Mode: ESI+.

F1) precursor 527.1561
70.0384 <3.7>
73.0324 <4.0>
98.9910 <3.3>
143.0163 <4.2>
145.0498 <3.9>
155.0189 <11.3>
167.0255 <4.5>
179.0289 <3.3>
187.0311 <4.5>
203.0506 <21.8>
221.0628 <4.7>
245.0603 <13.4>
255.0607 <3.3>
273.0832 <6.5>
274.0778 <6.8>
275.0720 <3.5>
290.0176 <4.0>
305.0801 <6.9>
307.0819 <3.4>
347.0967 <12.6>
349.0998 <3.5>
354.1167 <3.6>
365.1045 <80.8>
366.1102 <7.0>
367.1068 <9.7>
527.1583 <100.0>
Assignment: The ion is C18H32NaO16+. Eluted at 1.3 min.
Peak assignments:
145.0498 = C6H9O4+
155.0189 = C3H7O7+
221.0628 = C6H14NaO7+
245.0603 = C17H9O2+
275.0720 = C9H16NaO8+
307.0819 = C15H15O7+
365.1045 = C12H22NaO11+ loss of C6H10O5
527.1583 = precursor

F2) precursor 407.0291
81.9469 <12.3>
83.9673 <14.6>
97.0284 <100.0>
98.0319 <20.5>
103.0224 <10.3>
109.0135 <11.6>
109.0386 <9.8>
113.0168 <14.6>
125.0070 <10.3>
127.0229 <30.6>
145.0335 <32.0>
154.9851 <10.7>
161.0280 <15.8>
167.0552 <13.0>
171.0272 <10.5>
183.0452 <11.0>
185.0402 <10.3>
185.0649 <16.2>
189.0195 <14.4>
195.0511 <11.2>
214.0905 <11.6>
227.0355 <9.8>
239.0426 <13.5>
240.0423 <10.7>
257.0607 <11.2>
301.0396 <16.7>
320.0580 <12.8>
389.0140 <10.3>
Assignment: Ion C18H10F3N2O4S+; neutral C18H9F3N2O4S, RDBE 14; structure open. Eluted at 2.2 min.
Peak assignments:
109.0386 = C5H5N2O+
239.0426 = C11H6F3N2O+ loss of C7H4O3S
257.0607 = C15H10FO3+ loss of C3F2N2OS

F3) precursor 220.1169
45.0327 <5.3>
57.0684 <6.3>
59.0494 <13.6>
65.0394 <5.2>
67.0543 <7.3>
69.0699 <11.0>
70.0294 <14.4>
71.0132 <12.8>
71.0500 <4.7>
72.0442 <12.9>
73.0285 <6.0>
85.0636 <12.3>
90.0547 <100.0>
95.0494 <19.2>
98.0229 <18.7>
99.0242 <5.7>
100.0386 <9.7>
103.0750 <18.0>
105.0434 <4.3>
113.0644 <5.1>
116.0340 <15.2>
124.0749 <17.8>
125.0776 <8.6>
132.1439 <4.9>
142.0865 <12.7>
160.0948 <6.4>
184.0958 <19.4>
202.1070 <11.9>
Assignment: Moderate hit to pantothenic acid, CC(C)(CO)C(O)C(=O)NCCC(=O)O; C9H17NO5 as [M+H]+. The formula is firmer than the structure. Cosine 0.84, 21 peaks. Eluted at 3.3 min.
Peak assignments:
59.0494 = C3H7O+ loss of C6H11NO4
67.0543 = C5H7+ loss of C4H11NO5
69.0699 = C5H9+ loss of C4H9NO5
70.0294 = C3H4NO+ loss of C6H14O4
72.0442 = C3H6NO+ loss of C6H12O4
73.0285 = C3H5O2+ loss of C6H13NO3
85.0636 = C5H9O+ loss of C4H9NO4
90.0547 = C3H8NO2+ loss of C6H10O3
95.0494 = C6H7O+ loss of C3H11NO4
98.0229 = C4H4NO2+ loss of C5H14O3
100.0386 = C4H6NO2+ loss of C5H12O3
103.0750 = C5H11O2+ loss of C4H7NO3
116.0340 = C4H6NO3+ loss of C5H12O2
124.0749 = C7H10NO+ loss of C2H8O4
142.0865 = C7H12NO2+ loss of C2H6O3
184.0958 = C9H14NO3+ loss of 2 H2O
202.1070 = C9H16NO4+ loss of H2O

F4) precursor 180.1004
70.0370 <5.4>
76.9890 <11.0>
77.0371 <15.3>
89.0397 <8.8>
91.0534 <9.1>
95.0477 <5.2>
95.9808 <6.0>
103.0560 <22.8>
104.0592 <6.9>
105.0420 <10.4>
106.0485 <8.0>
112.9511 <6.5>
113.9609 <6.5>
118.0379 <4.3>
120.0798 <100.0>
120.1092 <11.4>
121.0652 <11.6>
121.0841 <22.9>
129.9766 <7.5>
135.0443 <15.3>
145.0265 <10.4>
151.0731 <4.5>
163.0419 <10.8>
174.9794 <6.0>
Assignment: Likely formula C10H13NO2 ([M+H]+, ion C10H14NO2+). Eluted at 4.0 min.
Structure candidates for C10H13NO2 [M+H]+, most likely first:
Methyl l-phenylalaninate, COC(=O)C(N)Cc1ccccc1 0.22
N-(1-hydroxy-2-phenylethyl)acetamide, CC(=O)NC(O)Cc1ccccc1 0.06
something else 0.72
Peak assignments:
91.0534 = C7H7+ loss of C3H7NO2
120.0798 = C8H10N+ loss of C2H4O2
121.0652 = C8H9O+ loss of C2H5NO
135.0443 = C8H7O2+ loss of C2H7N

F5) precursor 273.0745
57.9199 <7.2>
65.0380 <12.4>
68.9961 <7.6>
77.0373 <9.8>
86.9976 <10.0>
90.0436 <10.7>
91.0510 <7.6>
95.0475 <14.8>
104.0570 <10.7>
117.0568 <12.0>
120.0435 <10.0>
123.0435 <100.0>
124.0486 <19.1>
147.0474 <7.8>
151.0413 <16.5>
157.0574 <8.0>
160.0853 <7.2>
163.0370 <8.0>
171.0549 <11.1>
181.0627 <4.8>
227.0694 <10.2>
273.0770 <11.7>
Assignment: The ion is C15H13O5+. Eluted at 5.6 min.
Structure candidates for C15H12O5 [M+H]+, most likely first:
Glycinol, Oc1ccc2c(c1)OCC1(O)c3ccc(O)cc3OC21 0.13
3-(1,3-benzodioxol-5-yl)-2,3-dihydro-1,4-benzodioxin-6-ol, Oc1ccc2c(c1)OC(c1ccc3c(c1)OCO3)CO2 0.06
something else 0.81
Peak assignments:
65.0380 = C5H5+
68.9961 = C3HO2+
123.0435 = C7H7O2+ loss of C8H6O3
227.0694 = C14H11O3+ loss of CH2O2
273.0770 = precursor

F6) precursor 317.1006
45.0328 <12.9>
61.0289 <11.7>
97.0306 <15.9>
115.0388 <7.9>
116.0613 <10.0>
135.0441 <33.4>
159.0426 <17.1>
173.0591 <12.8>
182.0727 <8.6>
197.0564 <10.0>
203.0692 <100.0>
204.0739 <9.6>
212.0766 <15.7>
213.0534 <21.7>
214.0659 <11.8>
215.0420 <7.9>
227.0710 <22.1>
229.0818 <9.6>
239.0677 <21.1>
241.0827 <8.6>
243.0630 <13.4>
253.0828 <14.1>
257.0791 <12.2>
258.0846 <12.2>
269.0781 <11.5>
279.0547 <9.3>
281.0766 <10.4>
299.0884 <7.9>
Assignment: The ion is C17H17O6+. Eluted at 6.3 min.
Peak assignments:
45.0328 = C2H5O+
61.0289 = C2H5O2+
115.0388 = C5H7O3+
116.0613 = C9H8+•
135.0441 = C8H7O2+ loss of C9H10O4
173.0591 = C11H9O2+ loss of C6H8O4
203.0692 = C12H11O3+ loss of C5H6O3
213.0534 = C13H9O3+ loss of C4H8O3
257.0791 = C15H13O4+ loss of C2H4O2

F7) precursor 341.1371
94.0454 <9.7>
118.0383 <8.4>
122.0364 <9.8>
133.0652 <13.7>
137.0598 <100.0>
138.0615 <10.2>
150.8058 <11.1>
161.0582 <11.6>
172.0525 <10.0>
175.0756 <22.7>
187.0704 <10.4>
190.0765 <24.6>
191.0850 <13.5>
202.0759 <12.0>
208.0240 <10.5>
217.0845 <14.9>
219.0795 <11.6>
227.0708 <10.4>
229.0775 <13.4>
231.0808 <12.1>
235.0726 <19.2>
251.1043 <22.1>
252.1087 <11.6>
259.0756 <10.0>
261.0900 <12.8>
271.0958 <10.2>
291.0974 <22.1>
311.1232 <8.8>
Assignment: The ion is C20H21O5+. Eluted at 7.6 min.
Structure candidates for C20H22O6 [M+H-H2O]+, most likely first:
Deoxypumilin, C=C1C(=O)OC2C3C(C)=CC(=O)C3=C(C)C(OC(=O)C(C)=CC)C(O)C12 0.14
something else 0.86
Peak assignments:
133.0652 = C9H9O+
137.0598 = C8H9O2+
161.0582 = C10H9O2+ loss of C10H12O3
175.0756 = C11H11O2+ loss of C9H10O3
190.0765 = C15H10+•
191.0850 = C15H11+ loss of C5H10O5
202.0759 = C16H10+•
217.0845 = C13H13O3+ loss of C7H8O2
219.0795 = C16H11O+ loss of C4H10O4
227.0708 = C14H11O3+ loss of C6H10O2
231.0808 = C17H11O+ loss of C3H10O4
259.0756 = C18H11O2+ loss of C2H10O3
261.0900 = C18H13O2+ loss of C2H8O3
271.0958 = C16H15O4+ loss of C4H6O

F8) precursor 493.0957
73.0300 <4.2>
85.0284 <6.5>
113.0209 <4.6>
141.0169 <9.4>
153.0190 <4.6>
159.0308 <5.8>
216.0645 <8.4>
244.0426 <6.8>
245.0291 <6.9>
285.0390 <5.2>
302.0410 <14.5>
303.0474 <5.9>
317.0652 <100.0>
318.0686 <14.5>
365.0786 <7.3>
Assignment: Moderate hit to 6-[5,7-dihydroxy-2-(4-hydroxy-3-methoxyphenyl)-4-oxochromen-3-yl]oxy-3,4,5-trihydroxyoxane-2-carboxylic acid, COc1cc(-c2oc3cc(O)cc(O)c3c(=O)c2OC2OC(C(=O)O)C(O)C(O)C2O)ccc1O; C22H20O13 as [M+H]+. The formula is firmer than the structure. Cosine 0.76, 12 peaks. Eluted at 8.1 min.
Peak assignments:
85.0284 = C4H5O2+
141.0169 = C6H5O4+
285.0390 = C15H9O6+
302.0410 = C15H10O7+•
303.0474 = C15H11O7+ loss of C7H10O6
317.0652 = C16H13O7+ loss of C6H8O6

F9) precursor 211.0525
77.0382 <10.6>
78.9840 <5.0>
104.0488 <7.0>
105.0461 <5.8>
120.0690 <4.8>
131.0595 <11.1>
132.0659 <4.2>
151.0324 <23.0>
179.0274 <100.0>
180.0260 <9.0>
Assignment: Likely formula C9H10N2O2S ([M+H]+, ion C9H11N2O2S+). Eluted at 8.8 min.
Peak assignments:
77.0382 = C6H5+ loss of C3H6N2O2S
78.9840 = CH3O2S+ loss of C8H8N2
104.0488 = C7H6N+ loss of C2H5NO2S
131.0595 = C8H7N2+ loss of CH4O2S
151.0324 = C7H7N2S+ loss of C2H4O2
179.0274 = C8H7N2OS+ loss of CH4O

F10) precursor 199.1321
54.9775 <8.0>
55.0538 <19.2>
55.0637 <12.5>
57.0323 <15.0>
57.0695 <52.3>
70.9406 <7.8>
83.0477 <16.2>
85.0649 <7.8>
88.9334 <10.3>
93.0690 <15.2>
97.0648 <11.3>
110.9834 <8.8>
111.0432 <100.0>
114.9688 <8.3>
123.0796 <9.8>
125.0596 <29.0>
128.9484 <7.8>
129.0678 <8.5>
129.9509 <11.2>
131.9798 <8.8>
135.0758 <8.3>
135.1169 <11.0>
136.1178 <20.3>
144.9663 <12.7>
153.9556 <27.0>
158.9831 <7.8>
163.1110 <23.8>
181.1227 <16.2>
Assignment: The ion is C11H19O3+. Eluted at 13.0 min.
Peak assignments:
55.0538 = C4H7+ loss of C7H12O3
57.0695 = C4H9+ loss of C7H10O3
85.0649 = C5H9O+ loss of C6H10O2
93.0690 = C7H9+ loss of C4H10O3
97.0648 = C6H9O+ loss of C5H10O2
111.0432 = C6H7O2+ loss of C5H12O
123.0796 = C8H11O+ loss of C3H8O2
125.0596 = C7H9O2+ loss of C4H10O
135.1169 = C10H15+ loss of CH2O2 + H2O
163.1110 = C11H15O+ loss of 2 H2O
181.1227 = C11H17O2+ loss of H2O

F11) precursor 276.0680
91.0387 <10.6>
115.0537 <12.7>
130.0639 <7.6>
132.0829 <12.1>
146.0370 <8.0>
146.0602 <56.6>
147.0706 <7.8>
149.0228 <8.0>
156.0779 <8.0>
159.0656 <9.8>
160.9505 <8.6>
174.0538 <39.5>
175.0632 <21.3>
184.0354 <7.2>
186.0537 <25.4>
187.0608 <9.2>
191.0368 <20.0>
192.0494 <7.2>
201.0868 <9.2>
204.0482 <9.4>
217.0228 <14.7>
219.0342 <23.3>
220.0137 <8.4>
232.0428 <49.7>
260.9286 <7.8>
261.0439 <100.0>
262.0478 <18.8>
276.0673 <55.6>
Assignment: Tentative composition C14H14NO3S+. Eluted at 14.8 min.
Peak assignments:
91.0387 = C3H7O3+ loss of C11H7NS
115.0537 = C9H7+ loss of C5H7NO3S
130.0639 = C9H8N+ loss of C5H6O3S
146.0602 = C9H8NO+ loss of C5H6O2S
149.0228 = C8H5O3+ loss of C6H9NS
174.0538 = C10H8NO2+ loss of C4H6OS
175.0632 = C10H9NO2+•
186.0537 = C11H8NO2+ loss of C3H6OS
204.0482 = C11H10NOS+ loss of C3H4O2
219.0342 = C11H9NO2S+•
232.0428 = C12H10NO2S+ loss of C2H4O
261.0439 = C13H11NO3S+•
276.0673 = precursor

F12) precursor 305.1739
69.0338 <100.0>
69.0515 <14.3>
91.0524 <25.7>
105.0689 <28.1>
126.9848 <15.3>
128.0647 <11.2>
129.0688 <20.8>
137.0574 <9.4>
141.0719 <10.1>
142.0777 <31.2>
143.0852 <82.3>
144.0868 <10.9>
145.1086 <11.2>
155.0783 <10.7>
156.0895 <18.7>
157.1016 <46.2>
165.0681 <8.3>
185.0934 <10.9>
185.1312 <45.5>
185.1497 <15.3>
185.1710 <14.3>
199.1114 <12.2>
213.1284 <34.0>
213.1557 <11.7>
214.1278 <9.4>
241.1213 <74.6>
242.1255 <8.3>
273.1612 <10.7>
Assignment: The ion is C18H25O4+. Eluted at 18.7 min.
Peak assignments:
69.0338 = C4H5O+
105.0689 = C8H9+
129.0688 = C10H9+ loss of C8H16O4
142.0777 = C11H10+•
143.0852 = C11H11+ loss of C7H14O4
157.1016 = C12H13+ loss of C6H12O4
185.1312 = C14H17+ loss of C4H8O4
199.1114 = C14H15O+ loss of C4H10O3
241.1213 = C16H17O2+ loss of C2H8O2

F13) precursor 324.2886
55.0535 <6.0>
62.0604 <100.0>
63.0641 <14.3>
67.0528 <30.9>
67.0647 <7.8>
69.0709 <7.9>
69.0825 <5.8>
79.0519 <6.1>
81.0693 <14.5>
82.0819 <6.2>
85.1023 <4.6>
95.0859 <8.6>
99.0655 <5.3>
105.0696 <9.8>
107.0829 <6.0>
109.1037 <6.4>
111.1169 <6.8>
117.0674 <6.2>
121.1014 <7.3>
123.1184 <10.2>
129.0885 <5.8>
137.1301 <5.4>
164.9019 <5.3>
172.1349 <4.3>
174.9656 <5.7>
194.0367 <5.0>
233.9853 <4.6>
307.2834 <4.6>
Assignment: N-acylethanolamine; NAE 18:2; C20H37NO2; [M+H]+. Eluted at 21.4 min.
Peak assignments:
55.0535 = C4H7+
62.0604 = C2H8NO+
81.0693 = C6H9+
95.0859 = C7H11+
105.0696 = C8H9+
111.1169 = C8H15+
121.1014 = C9H13+

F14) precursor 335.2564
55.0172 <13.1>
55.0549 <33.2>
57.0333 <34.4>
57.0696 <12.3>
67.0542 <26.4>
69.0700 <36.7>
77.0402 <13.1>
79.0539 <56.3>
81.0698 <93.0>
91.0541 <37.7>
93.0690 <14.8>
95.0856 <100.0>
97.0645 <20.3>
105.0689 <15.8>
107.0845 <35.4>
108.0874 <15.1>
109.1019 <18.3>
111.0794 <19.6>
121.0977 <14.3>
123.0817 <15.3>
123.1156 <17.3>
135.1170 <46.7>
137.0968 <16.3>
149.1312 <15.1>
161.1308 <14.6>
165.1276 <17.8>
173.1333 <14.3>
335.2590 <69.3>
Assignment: The ion is C21H35O3+. Eluted at 23.8 min.
Peak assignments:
55.0172 = C3H3O+
55.0549 = C4H7+
57.0333 = C3H5O+
57.0696 = C4H9+
67.0542 = C5H7+
69.0700 = C5H9+
79.0539 = C6H7+
81.0698 = C6H9+
91.0541 = C7H7+
93.0690 = C7H9+
95.0856 = C7H11+
97.0645 = C6H9O+
105.0689 = C8H9+
107.0845 = C8H11+
111.0794 = C7H11O+
123.1156 = C9H15+
135.1170 = C10H15+
149.1312 = C11H17+ loss of C10H18O3
165.1276 = C11H17O+ loss of C10H18O2
335.2590 = precursor

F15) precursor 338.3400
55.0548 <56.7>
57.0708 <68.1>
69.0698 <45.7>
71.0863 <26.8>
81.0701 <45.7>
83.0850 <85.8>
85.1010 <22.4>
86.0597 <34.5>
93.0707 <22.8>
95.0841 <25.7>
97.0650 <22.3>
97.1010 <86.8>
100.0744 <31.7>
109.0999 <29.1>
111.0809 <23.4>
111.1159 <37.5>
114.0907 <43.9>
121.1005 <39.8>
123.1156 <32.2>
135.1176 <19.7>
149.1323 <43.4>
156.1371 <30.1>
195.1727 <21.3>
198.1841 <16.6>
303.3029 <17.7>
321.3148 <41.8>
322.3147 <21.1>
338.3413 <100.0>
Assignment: Likely formula C22H43NO ([M+H]+, ion C22H44NO+). Class: Fatty Acyls. Eluted at 24.3 min.
Peak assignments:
55.0548 = C4H7+
69.0698 = C5H9+
71.0863 = C5H11+
81.0701 = C6H9+
83.0850 = C6H11+
85.1010 = C6H13+
86.0597 = C4H8NO+
97.0650 = C6H9O+
97.1010 = C7H13+
100.0744 = C5H10NO+
109.0999 = C8H13+
111.0809 = C7H11O+
111.1159 = C8H15+
114.0907 = C6H12NO+
121.1005 = C9H13+
123.1156 = C9H15+
149.1323 = C11H17+ loss of C11H27NO
156.1371 = C9H18NO+ loss of C13H26
195.1727 = C13H23O+ loss of C9H21N
198.1841 = C12H24NO+ loss of C10H20
303.3029 = C22H39+ loss of H2O + NH3
321.3148 = C22H41O+ loss of NH3
338.3413 = precursor

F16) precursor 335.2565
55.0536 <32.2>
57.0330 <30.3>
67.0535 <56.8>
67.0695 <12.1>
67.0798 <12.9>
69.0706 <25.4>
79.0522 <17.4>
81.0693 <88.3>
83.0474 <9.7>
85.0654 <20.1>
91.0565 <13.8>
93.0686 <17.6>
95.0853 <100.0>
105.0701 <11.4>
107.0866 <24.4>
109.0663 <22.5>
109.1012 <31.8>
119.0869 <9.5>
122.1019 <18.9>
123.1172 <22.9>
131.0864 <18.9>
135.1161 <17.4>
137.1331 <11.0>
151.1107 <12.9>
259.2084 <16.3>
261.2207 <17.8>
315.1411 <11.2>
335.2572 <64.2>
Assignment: The ion is C21H35O3+. Eluted at 24.3 min.
Peak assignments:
55.0536 = C4H7+
57.0330 = C3H5O+
67.0535 = C5H7+
69.0706 = C5H9+
81.0693 = C6H9+
85.0654 = C5H9O+
95.0853 = C7H11+
105.0701 = C8H9+
109.1012 = C8H13+
123.1172 = C9H15+
135.1161 = C10H15+
151.1107 = C10H15O+ loss of C11H20O2
261.2207 = C18H29O+ loss of C3H6O2
335.2572 = precursor

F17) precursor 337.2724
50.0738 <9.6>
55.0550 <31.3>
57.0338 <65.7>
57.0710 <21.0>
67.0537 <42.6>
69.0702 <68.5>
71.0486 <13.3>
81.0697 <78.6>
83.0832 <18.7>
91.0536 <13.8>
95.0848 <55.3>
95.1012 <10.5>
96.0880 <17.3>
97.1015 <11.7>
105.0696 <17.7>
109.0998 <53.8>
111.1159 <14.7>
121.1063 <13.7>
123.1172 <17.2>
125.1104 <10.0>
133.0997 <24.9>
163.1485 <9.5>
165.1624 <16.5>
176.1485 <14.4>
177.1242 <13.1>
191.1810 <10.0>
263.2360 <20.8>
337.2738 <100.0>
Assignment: The ion is C21H37O3+. Eluted at 26.2 min.
Peak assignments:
55.0550 = C4H7+
57.0338 = C3H5O+
67.0537 = C5H7+
69.0702 = C5H9+
71.0486 = C4H7O+
81.0697 = C6H9+
91.0536 = C7H7+
95.0848 = C7H11+
97.1015 = C7H13+
105.0696 = C8H9+
111.1159 = C8H15+
123.1172 = C9H15+
163.1485 = C12H19+ loss of C9H18O3
165.1624 = C12H21+ loss of C9H16O3
263.2360 = C18H31O+ loss of C3H6O2
337.2738 = precursor

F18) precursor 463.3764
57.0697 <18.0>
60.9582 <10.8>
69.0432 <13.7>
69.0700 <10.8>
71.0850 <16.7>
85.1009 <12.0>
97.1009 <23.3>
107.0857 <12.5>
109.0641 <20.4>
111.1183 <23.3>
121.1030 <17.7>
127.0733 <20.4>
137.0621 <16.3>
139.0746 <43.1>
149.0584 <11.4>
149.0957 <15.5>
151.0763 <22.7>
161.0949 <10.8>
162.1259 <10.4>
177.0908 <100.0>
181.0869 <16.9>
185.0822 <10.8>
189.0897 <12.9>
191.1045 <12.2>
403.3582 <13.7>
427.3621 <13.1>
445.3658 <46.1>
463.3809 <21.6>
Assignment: The ion is C29H51O4+. Eluted at 26.4 min.
Structure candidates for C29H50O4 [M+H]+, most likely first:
Alpha-Tocospiro A, CC(=O)C1(O)C(C)=C(C)C(=O)C12CCC(C)(CCCC(C)CCCC(C)CCCC(C)C)O2 0.21
CC(=O)C12OC(C)(CCCC(C)CCCC(C)CCCC(C)C)CCC1(O)C(=O)C(C)=C2C 0.07
something else 0.72
Peak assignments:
57.0697 = C4H9+
69.0700 = C5H9+
71.0850 = C5H11+
85.1009 = C6H13+
97.1009 = C7H13+
107.0857 = C8H11+
109.0641 = C7H9O+
139.0746 = C8H11O2+
149.0584 = C9H9O2+
149.0957 = C10H13O+
161.0949 = C11H13O+
177.0908 = C11H13O2+
189.0897 = C12H13O2+
445.3658 = C29H49O3+ loss of H2O
463.3809 = precursor

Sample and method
Source: Nepenthes x ventrata
Acquired on: Bruker Daltonics maXis series
Preparation in this study: Tissue powder extracted with MeOH:ammonium acetate buffer (polar) or MTBE:MeOH:water (lipid); UPLC-ESI-qTOF (Bruker maXis), positive mode, data-dependent MS/MS; polar extracts injected concentrated and 1:10 diluted.
Material: pitcher tissue
Treatment: untreated (no prey)
Method: concentrated injection, positive mode
Extract: polar (methanol buffer)
Time: 72 h
Dataset: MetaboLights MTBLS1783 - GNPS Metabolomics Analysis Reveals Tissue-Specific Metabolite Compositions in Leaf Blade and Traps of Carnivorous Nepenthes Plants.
Tags: GNPS Metabolomics MetaboLights
